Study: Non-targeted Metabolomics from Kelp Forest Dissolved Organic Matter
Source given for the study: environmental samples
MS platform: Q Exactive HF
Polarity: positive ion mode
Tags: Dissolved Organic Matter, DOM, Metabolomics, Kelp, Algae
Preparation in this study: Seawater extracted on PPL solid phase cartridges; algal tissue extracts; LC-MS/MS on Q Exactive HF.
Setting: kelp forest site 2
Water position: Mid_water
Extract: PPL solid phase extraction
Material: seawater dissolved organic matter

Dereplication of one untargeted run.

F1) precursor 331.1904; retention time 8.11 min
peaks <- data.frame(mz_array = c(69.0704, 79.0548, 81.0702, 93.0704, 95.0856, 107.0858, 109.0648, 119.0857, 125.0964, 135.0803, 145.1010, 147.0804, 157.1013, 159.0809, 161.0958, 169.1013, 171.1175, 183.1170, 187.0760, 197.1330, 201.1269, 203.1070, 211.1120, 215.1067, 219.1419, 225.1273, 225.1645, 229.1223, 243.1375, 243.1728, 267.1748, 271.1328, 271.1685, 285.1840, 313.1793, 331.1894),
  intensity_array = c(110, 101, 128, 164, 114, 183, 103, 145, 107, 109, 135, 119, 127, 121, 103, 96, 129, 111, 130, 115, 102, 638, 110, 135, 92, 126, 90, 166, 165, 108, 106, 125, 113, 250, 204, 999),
  label = c("C5H9+", "C6H7+", "C6H9+", "C7H9+", "C7H11+", "C8H11+", "C7H9O+", "C9H11+", "C8H13O+", "C9H11O+", "C11H13+", "C10H11O+", "C12H13+", "C11H11O+", "C11H13O+", "C13H13+", "C13H15+", "C14H15+", "C12H11O2+", "C15H17+", NA, "C13H15O2+", "C15H15O+", "C14H15O2+", NA, "C16H17O+", "C17H21+", "C15H17O2+", NA, NA, "C19H23O+", "C17H19O3+", NA, NA, NA, "C20H27O4+ precursor"))
Result: The ion is C20H27O4+.

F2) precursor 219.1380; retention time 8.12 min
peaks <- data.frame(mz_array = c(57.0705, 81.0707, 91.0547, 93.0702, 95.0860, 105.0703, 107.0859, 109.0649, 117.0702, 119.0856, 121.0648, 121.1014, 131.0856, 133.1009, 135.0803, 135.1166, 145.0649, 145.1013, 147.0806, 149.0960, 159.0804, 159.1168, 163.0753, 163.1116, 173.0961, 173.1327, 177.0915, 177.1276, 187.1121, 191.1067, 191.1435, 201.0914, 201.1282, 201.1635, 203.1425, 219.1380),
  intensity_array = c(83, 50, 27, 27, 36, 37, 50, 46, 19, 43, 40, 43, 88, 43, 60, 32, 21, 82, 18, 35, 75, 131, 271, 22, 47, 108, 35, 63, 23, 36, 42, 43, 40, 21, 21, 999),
  label = c("C4H9+", "C6H9+", "C7H7+", "C7H9+", "C7H11+", "C8H9+", "C8H11+", "C7H9O+", "C9H9+", "C9H11+", "C8H9O+", "C9H13+", "C10H11+", "C10H13+", "C9H11O+", "C10H15+", "C10H9O+", "C11H13+", "C10H11O+", "C10H13O+", "C11H11O+", "C12H15+", "C10H11O2+", "C11H15O+", "C12H13O+", "C13H17+", "C11H13O2+", "C12H17O+", "C13H15O+", "C12H15O2+", "C13H19O+", NA, "C14H17O+", NA, NA, "C14H19O2+ precursor"))
Result: The ion is C14H19O2+.

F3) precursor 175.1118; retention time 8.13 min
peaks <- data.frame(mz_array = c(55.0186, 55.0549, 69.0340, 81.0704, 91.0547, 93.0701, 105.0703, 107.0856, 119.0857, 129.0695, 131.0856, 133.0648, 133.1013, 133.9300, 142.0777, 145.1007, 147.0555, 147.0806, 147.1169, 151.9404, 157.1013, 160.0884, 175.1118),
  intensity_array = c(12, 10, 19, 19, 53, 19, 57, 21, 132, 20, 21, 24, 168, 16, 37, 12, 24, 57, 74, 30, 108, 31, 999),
  label = c("C3H3O+", "C4H7+", "C4H5O+", "C6H9+", "C7H7+", "C7H9+", "C8H9+", "C8H11+", "C9H11+", "C10H9+", "C10H11+", "C9H9O+", "C10H13+", NA, "C11H10+•", "C11H13+", NA, "C10H11O+", "C11H15+", NA, "C12H13+", "C11H12O+•", "C12H15O+ precursor"))
Result: The ion is C12H15O+.

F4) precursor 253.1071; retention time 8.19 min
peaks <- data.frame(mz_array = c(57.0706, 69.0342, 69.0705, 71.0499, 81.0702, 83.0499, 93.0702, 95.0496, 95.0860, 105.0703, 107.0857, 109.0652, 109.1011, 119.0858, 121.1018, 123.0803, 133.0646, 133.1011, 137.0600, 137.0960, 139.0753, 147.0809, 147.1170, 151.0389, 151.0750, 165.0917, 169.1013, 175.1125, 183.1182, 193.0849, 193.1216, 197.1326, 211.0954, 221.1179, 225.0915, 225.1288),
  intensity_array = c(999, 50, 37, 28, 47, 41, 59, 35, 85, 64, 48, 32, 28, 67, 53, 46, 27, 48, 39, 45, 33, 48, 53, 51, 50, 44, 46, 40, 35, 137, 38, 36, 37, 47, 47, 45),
  label = c("C4H9+", "C4H5O+", NA, NA, "C6H9+", "C5H7O+", "C7H9+", NA, "C7H11+", "C8H9+", "C8H11+", NA, NA, "C9H11+", "C9H13+", "C8H11O+", NA, "C10H13+", NA, "C9H13O+", NA, "C10H11O+", "C11H15+", "C8H7O3+", "C9H11O2+", "C10H13O2+", NA, NA, NA, NA, NA, NA, NA, NA, NA, NA))
Result: The ion is C13H17O5+.

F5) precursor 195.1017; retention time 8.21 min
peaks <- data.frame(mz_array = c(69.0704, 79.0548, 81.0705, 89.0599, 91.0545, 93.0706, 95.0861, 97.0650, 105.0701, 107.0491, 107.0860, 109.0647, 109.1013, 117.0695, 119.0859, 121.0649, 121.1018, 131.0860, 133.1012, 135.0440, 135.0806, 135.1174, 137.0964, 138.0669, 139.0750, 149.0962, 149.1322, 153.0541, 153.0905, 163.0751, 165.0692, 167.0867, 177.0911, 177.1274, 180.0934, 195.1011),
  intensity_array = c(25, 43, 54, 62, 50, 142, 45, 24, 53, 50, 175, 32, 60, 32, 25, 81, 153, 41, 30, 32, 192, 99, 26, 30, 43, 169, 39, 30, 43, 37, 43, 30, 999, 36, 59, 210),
  label = c(NA, "C6H7+", "C6H9+", NA, "C7H7+", "C7H9+", "C7H11+", NA, "C8H9+", "C7H7O+", "C8H11+", NA, "C8H13+", NA, NA, "C8H9O+", "C9H13+", "C10H11+", NA, NA, "C9H11O+", NA, NA, NA, "C8H11O2+", "C10H13O+", NA, NA, "C9H13O2+", NA, NA, NA, "C11H13O2+", NA, NA, "C11H15O3+ precursor"))
Result: Likely formula C11H14O3 ([M+H]+, ion C11H15O3+).
Possible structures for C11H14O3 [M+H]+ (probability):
  Dehydrololiolide, (R)-, CC1(C)CC(=O)CC2(C)OC(=O)C=C12 0.13
  other 0.87

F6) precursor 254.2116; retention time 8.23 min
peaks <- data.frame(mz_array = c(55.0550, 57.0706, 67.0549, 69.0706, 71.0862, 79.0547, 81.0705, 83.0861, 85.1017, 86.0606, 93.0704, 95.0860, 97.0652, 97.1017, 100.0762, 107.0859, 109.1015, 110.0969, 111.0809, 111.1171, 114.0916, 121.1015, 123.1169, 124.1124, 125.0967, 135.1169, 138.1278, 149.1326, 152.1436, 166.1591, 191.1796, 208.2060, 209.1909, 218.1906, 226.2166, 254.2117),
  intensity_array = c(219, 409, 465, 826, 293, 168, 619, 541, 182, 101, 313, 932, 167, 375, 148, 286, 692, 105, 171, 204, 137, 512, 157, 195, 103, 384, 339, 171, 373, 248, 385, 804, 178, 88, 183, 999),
  label = c("C4H7+", "C4H9+", "C5H7+", "C5H9+", "C5H11+", "C6H7+", "C6H9+", "C6H11+", "C6H13+", "C4H8NO+", "C7H9+", "C7H11+", "C6H9O+", "C7H13+", "C5H10NO+", "C8H11+", "C8H13+", "C7H12N+", "C7H11O+", "C8H15+", "C6H12NO+", "C9H13+", "C9H15+", "C8H14N+", "C8H13O+", "C10H15+", "C9H16N+", "C11H17+", "C10H18N+", "C11H20N+", "C14H23+", "C14H26N+", "C14H25O+", "C15H24N+", "C14H28NO+", "C15H28NO2+ precursor"))
Result: The ion is C15H28NO2+.

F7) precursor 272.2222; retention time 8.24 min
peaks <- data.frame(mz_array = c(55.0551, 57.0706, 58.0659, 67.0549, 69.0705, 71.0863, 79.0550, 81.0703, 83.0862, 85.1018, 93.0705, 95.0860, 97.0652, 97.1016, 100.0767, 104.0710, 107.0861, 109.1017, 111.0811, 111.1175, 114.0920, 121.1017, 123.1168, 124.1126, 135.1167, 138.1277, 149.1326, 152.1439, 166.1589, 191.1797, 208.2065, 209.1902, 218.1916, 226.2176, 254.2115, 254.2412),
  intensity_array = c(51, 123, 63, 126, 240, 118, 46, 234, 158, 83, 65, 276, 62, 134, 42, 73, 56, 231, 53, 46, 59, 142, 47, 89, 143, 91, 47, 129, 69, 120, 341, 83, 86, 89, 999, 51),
  label = c("C4H7+", "C4H9+", "C3H8N+", "C5H7+", "C5H9+", "C5H11+", "C6H7+", "C6H9+", "C6H11+", "C6H13+", "C7H9+", "C7H11+", "C6H9O+", "C7H13+", "C5H10NO+", "C4H10NO2+", "C8H11+", "C8H13+", "C7H11O+", "C8H15+", "C6H12NO+", "C9H13+", "C9H15+", "C8H14N+", "C10H15+", "C9H16N+", "C11H17+", "C10H18N+", "C11H20N+", "C14H23+", "C14H26N+", "C14H25O+", "C15H24N+", "C14H28NO+", "C15H28NO2+", NA))
Result: Likely formula C15H29NO3 ([M+H]+, ion C15H30NO3+).
Possible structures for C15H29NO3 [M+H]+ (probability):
  15-amino-15-oxopentadecanoic acid, NC(=O)CCCCCCCCCCCCCC(=O)O (in silico) 0.16
  other 0.84

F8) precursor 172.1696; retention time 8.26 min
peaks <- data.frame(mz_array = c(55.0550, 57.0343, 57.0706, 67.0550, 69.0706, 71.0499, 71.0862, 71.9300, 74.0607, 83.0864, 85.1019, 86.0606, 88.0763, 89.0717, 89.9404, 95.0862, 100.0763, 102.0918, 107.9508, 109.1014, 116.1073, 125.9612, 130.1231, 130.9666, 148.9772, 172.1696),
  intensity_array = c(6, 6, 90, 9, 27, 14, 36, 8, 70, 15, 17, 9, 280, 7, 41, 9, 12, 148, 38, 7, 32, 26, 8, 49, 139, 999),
  label = c(NA, NA, "C4H9+", NA, "C5H9+", "C4H7O+", "C5H11+", NA, "C3H8NO+", "C6H11+", "C6H13+", NA, "C4H10NO+", NA, NA, NA, "C5H10NO+", "C5H12NO+", NA, NA, "C6H14NO+", NA, NA, NA, NA, "C10H22NO+ precursor"))
Result: Likely formula C10H21NO ([M+H]+, ion C10H22NO+).
Possible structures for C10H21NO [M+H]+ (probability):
  Decanamide, CCCCCCCCCC(N)=O 0.12
  N,N-Dimethyloctanamide, CCCCCCCC(=O)N(C)C 0.07
  other 0.81

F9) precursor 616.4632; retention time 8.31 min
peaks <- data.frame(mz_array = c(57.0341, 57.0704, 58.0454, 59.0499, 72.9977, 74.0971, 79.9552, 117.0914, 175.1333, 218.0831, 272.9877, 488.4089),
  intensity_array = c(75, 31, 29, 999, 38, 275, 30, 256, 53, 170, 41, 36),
  label = c("C3H5O+", NA, NA, "C3H7O+", NA, NA, NA, "C6H13O2+", "C9H19O3+", NA, NA, NA))
Result: The ion is C30H66NO11+. Class: Organooxygen compounds.

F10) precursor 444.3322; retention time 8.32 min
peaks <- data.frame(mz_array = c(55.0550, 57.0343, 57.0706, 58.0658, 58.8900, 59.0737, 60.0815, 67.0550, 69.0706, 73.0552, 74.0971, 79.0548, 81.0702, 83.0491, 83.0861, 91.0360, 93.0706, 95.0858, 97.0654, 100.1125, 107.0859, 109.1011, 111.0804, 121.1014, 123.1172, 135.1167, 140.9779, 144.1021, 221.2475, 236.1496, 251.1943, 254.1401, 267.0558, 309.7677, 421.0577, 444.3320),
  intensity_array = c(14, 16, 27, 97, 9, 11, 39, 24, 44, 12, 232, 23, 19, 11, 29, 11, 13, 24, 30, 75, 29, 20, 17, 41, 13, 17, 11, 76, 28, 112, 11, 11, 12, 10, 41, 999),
  label = c("C4H7+", "C3H5O+", "C4H9+", "C3H8N+", NA, NA, NA, "C5H7+", "C5H9+", NA, "C4H12N+", "C6H7+", "C6H9+", "C5H7O+", "C6H11+", NA, "C7H9+", "C7H11+", "C6H9O+", "C6H14N+", "C8H11+", "C8H13+", "C7H11O+", "C9H13+", "C9H15+", "C10H15+", NA, "C7H14NO2+", NA, "C10H22NO5+", NA, NA, NA, NA, NA, "C24H46NO6+ precursor"))
Result: Lipid: LDGTS 14:1 (C24H45NO6, [M+H]+).

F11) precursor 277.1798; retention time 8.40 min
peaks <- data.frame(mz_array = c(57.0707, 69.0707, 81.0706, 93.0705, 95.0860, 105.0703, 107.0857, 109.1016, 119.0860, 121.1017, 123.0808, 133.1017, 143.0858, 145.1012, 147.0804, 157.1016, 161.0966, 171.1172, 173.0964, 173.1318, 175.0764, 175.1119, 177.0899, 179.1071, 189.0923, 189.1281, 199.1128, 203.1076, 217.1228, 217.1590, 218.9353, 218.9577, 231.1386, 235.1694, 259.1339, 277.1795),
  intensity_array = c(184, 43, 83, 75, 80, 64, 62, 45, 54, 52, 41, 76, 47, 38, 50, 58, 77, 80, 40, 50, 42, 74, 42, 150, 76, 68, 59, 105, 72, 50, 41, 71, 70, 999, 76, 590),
  label = c("C4H9+", "C5H9+", "C6H9+", "C7H9+", "C7H11+", "C8H9+", "C8H11+", "C8H13+", "C9H11+", "C9H13+", "C8H11O+", "C10H13+", "C11H11+", NA, "C10H11O+", "C12H13+", "C11H13O+", "C13H15+", "C12H13O+", NA, "C11H11O2+", "C12H15O+", NA, "C11H15O2+", "C12H13O2+", "C13H17O+", "C14H15O+", "C13H15O2+", "C14H17O2+", "C15H21O+", NA, NA, "C15H19O2+", "C15H23O2+", NA, "C17H25O3+ precursor"))
Result: The ion is C17H25O3+.

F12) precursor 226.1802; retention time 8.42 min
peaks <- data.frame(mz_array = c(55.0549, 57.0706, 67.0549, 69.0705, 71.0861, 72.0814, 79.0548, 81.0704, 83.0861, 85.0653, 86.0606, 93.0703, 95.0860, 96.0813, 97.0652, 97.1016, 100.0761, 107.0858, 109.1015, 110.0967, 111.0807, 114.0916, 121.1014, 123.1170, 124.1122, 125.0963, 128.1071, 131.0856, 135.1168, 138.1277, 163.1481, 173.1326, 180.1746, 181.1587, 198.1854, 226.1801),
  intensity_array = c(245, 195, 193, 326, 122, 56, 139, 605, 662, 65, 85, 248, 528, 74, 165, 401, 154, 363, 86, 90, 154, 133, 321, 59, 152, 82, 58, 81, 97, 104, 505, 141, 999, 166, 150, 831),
  label = c("C4H7+", "C4H9+", "C5H7+", "C5H9+", "C5H11+", "C4H10N+", "C6H7+", "C6H9+", "C6H11+", "C5H9O+", "C4H8NO+", "C7H9+", "C7H11+", "C6H10N+", "C6H9O+", "C7H13+", "C5H10NO+", "C8H11+", "C8H13+", "C7H12N+", "C7H11O+", "C6H12NO+", "C9H13+", "C9H15+", "C8H14N+", "C8H13O+", "C7H14NO+", "C10H11+", "C10H15+", "C9H16N+", "C12H19+", "C13H17+", "C12H22N+", "C12H21O+", "C12H24NO+", "C13H24NO2+ precursor"))
Result: The ion is C13H24NO2+.
Possible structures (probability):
  13-amino-13-oxotridecanoic acid, NC(=O)CCCCCCCCCCCC(=O)O as [M+H-H2O]+ (in silico) 0.09
  azacyclotetradecane-2,14-dione, O=C1CCCCCCCCCCCC(=O)N1 as [M+H]+ 0.03
  12-(methylamino)-12-oxododecanoic acid, CNC(=O)CCCCCCCCCCC(=O)O as [M+H-H2O]+ 0.03
  other 0.85

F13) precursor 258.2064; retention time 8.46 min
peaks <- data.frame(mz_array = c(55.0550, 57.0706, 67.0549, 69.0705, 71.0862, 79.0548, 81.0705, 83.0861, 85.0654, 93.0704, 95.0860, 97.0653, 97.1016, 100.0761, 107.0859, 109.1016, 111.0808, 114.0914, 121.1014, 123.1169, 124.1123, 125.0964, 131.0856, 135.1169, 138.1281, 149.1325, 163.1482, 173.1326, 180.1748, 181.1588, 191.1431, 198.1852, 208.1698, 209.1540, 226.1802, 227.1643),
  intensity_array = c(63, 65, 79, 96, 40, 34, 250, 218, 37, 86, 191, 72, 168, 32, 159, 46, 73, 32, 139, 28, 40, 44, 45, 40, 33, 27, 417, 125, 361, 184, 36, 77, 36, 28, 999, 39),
  label = c("C4H7+", "C4H9+", "C5H7+", "C5H9+", "C5H11+", NA, "C6H9+", "C6H11+", NA, "C7H9+", "C7H11+", "C6H9O+", "C7H13+", NA, "C8H11+", "C8H13+", "C7H11O+", NA, "C9H13+", NA, NA, "C8H13O+", "C10H11+", NA, NA, NA, "C12H19+", "C13H17+", "C12H22N+", "C12H21O+", NA, "C12H24NO+", NA, NA, "C13H24NO2+", NA))
Result: Likely formula C14H27NO3 ([M+H]+, ion C14H28NO3+). Class: Fatty Acyls.
Possible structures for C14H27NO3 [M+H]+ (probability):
  COC(=O)CCCCCCCCCCCC(N)=O (in silico) 0.09
  14-amino-14-oxotetradecanoic acid, NC(=O)CCCCCCCCCCCCC(=O)O (in silico) 0.03
  other 0.88

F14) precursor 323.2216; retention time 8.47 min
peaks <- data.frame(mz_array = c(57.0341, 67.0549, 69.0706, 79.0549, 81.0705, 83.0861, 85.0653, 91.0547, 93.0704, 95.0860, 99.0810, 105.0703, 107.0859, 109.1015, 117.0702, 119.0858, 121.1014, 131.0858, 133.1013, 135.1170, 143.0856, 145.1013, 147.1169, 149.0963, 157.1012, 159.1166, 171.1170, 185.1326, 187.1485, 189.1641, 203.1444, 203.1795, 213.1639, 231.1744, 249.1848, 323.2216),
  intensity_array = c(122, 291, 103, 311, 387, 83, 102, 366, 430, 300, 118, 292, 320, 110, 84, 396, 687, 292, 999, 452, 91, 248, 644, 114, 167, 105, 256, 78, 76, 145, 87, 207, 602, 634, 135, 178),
  label = c("C3H5O+", "C5H7+", "C5H9+", "C6H7+", "C6H9+", "C6H11+", "C5H9O+", "C7H7+", "C7H9+", "C7H11+", "C6H11O+", "C8H9+", "C8H11+", "C8H13+", "C9H9+", "C9H11+", "C9H13+", "C10H11+", "C10H13+", "C10H15+", "C11H11+", "C11H13+", "C11H15+", "C10H13O+", "C12H13+", "C12H15+", "C13H15+", NA, "C14H19+", "C14H21+", "C14H19O+", "C15H23+", "C16H21+", "C16H23O+", "C16H25O2+", "C19H31O4+ precursor"))
Result: The ion is C19H31O4+.

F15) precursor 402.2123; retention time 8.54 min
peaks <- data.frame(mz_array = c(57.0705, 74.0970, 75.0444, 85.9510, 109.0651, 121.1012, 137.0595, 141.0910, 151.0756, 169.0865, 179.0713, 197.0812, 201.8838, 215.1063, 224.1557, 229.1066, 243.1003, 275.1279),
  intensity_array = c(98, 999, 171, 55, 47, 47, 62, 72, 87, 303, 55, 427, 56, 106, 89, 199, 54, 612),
  label = c("C4H9+", NA, "C3H7O2+", NA, "C7H9O+", "C9H13+", "C8H9O2+", "C8H13O2+", "C9H11O2+", "C9H13O3+", "C10H11O3+", "C10H13O4+", NA, "C14H15O2+", NA, NA, NA, "C16H19O4+"))
Result: The ion is C19H32NO8+.

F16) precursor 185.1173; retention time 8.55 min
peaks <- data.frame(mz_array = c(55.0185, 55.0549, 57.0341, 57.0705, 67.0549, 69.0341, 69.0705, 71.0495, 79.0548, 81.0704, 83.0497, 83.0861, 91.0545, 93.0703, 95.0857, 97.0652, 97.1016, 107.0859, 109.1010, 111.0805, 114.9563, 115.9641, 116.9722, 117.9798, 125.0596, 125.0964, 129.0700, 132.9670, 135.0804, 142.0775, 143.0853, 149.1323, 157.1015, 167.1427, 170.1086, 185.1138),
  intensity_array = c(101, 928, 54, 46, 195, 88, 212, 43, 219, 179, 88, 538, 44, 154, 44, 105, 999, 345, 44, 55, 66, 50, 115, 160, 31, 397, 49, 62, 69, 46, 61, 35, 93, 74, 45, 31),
  label = c("C3H3O+", "C4H7+", "C3H5O+", "C4H9+", "C5H7+", "C4H5O+", "C5H9+", "C4H7O+", "C6H7+", "C6H9+", "C5H7O+", "C6H11+", "C7H7+", "C7H9+", "C7H11+", "C6H9O+", "C7H13+", "C8H11+", "C8H13+", "C7H11O+", NA, NA, NA, NA, NA, "C8H13O+", NA, NA, "C9H11O+", NA, NA, NA, NA, NA, NA, NA))
Result: The ion is C10H17O3+.
Possible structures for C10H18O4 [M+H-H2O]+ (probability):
  COC(=O)CCCCCCCC(=O)O 0.22
  Sebacic acid, O=C(O)CCCCCCCCC(=O)O 0.04
  other 0.74

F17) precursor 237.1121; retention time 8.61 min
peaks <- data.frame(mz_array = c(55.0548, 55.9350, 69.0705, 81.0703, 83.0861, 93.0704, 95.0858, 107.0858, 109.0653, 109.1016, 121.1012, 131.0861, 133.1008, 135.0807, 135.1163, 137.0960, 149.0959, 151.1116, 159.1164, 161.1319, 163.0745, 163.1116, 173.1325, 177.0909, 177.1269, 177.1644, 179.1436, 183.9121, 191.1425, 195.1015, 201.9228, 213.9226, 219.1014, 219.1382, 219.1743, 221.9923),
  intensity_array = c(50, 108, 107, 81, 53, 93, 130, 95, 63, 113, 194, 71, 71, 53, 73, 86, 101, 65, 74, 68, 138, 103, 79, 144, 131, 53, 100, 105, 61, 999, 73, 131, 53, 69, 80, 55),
  label = c("C4H7+", NA, "C5H9+", "C6H9+", "C6H11+", "C7H9+", "C7H11+", "C8H11+", "C7H9O+", "C8H13+", "C9H13+", "C10H11+", "C10H13+", "C9H11O+", "C10H15+", "C9H13O+", "C10H13O+", "C10H15O+", "C12H15+", NA, NA, "C11H15O+", NA, "C11H13O2+", NA, NA, NA, NA, NA, "C11H15O3+", NA, NA, "C13H15O3+", NA, NA, NA))
Result: The ion is C13H17O4+.

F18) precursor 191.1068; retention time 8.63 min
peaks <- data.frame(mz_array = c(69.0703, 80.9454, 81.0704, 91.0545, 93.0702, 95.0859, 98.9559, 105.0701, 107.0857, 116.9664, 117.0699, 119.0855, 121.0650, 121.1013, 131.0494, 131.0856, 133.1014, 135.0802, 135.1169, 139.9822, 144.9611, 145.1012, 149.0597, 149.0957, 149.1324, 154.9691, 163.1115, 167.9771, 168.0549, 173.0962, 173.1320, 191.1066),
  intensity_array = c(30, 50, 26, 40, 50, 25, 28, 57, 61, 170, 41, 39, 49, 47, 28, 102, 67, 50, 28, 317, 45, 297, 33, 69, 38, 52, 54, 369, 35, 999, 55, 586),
  label = c(NA, NA, NA, NA, "C7H9+", NA, NA, "C8H9+", "C8H11+", NA, "C9H9+", NA, "C8H9O+", "C9H13+", NA, "C10H11+", "C10H13+", "C9H11O+", NA, NA, NA, "C11H13+", NA, "C10H13O+", NA, NA, "C11H15O+", NA, NA, "C12H13O+", NA, "C12H15O2+ precursor"))
Result: The ion is C12H15O2+.
Possible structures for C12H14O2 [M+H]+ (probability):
  Ligustilide, CCCC=C1OC(=O)C2=C1CCC=C2 0.14
  other 0.86
